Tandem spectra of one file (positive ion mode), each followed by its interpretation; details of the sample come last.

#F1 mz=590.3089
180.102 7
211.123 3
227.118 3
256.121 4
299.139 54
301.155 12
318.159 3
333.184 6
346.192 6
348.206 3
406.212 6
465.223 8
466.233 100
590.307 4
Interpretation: No annotation. Retention time: 440 s.

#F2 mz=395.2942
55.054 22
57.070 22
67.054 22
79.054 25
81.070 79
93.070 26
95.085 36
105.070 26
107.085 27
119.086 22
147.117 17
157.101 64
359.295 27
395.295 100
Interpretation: Composition C27H39O2+; not identified further. Class: Steroids and steroid derivatives. Confidence 1.00. Retention time: 378 s.

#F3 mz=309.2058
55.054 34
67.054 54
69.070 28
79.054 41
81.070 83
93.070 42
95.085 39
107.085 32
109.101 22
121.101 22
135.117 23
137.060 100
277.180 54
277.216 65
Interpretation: Fragment formulas: 137.060 C8H9O2+, 81.070 C6H9+. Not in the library, but it fragments like FA 18:3;O offset by +13.9793 = +O -H2. That gives C18H28O4 ([M+H]+). The formula is firmer than the structure. Retention time: 455 s.

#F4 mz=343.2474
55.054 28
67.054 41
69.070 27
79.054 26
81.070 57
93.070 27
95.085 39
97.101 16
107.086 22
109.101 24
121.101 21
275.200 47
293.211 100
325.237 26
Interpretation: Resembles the [M+H]+ spectrum of FA 18:2;O (m/z 297.2424); the precursor differs by +CH2O2. That gives C19H34O5 ([M+H]+). The formula is firmer than the structure. Retention time: 415 s.

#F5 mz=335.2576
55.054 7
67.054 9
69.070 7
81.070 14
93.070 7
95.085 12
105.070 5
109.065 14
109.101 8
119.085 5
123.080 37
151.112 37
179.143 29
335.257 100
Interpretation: Fragment formulas: 179.143 C12H19O+, 151.112 C10H15O+, 123.080 C8H11O+, 109.065 C7H9O+, 95.085 C7H11+, 81.070 C6H9+. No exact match. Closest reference: FA 20:3;O ([M+H-H2O]+ 305.2475), shifted by +30.0106 (+CH2O). That gives C21H35O3+. Treat the relationship as a lead only. Retention time: 488 s.

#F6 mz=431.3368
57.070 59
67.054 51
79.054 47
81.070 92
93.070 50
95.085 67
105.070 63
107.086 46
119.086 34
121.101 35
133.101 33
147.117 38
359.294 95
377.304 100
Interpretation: Fragments: 377.304 C24H41O3+, 359.294 C24H39O2+, 81.070 C6H9+. Ion C24H47O6+, likely [M+H]+ of C24H46O6; structure open. Confidence 0.97. Retention time: 380 s.

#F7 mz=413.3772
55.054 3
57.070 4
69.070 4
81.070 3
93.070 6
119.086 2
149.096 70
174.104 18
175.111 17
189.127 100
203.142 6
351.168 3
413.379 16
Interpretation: Composition C29H49O+; not identified further. Class: Prenol lipids. Confidence 1.00. Retention time: 506 s.

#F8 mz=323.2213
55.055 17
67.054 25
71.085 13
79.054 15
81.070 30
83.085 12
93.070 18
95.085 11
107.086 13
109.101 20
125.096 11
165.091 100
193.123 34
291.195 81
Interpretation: Fragments: 291.195 C18H27O3+, 193.123 C12H17O2+, 165.091 C10H13O2+, 109.101 C8H13+, 81.070 C6H9+, 67.054 C5H7+. Composition C19H31O4+; not identified further. Class: Fatty Acyls. Confidence 0.98. Retention time: 475 s.

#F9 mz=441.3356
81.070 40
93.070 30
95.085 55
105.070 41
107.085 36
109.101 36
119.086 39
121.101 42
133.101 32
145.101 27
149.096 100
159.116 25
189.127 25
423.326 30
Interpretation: Assigned ions: 149.096 C10H13O+, 121.101 C9H13+, 105.070 C8H9+, 95.085 C7H11+. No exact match. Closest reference: a known compound, CC(=CCCC(C)C1CCC2(C)C3=CCC4C(C)(C)C(=O)CCC4(C)C3CCC12C)C(=O)O ([M+H]+ 455.3520), shifted by -14.0157 (-CH2). Likely C29H44O3, observed as [M+H]+. Suggests one CH2 fewer (demethylated form or lower homolog). The scaffold is a hypothesis. Retention time: 407 s.

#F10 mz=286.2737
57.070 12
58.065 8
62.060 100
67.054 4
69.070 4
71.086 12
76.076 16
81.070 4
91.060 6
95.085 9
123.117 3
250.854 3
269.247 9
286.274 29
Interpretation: Fragments: 76.076 C3H10NO+, 62.060 C2H8NO+, 57.070 C4H9+. Lipid: NAE 15:0 (C17H35NO2, [M+H]+). Retention time: 469 s.

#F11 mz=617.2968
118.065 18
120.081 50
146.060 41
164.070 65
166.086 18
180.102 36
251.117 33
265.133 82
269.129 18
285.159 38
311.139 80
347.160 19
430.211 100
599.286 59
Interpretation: Peaks explained: 430.211 C26H28N3O3+, 311.139 C18H19N2O3+, 265.133 C17H17N2O+. Ion C34H41N4O7+, likely [M+H]+ of C34H40N4O7; structure open. Confidence 0.98. Retention time: 343 s.
Chance of each structure for C34H40N4O7 [M+H]+: C=CC1=C(C)C(Cc2[nH]c(C3c4[nH]c(Cc5[nH]c(C=O)c(C)c5CC)c(C)c4C(O)C3C(=O)O)c(CCC(=O)O)c2C)NC1=O (in silico): 0.18; other: 0.82

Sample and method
Species: Mus musculus
Acquired on: Q Exactive
Genotype: heterozygous Baat knockout
Material: feces
Extract: 70% methanol
Data set: BAAT knockout mouse metabolome
Tags: Mouse, bile acid, BAAT
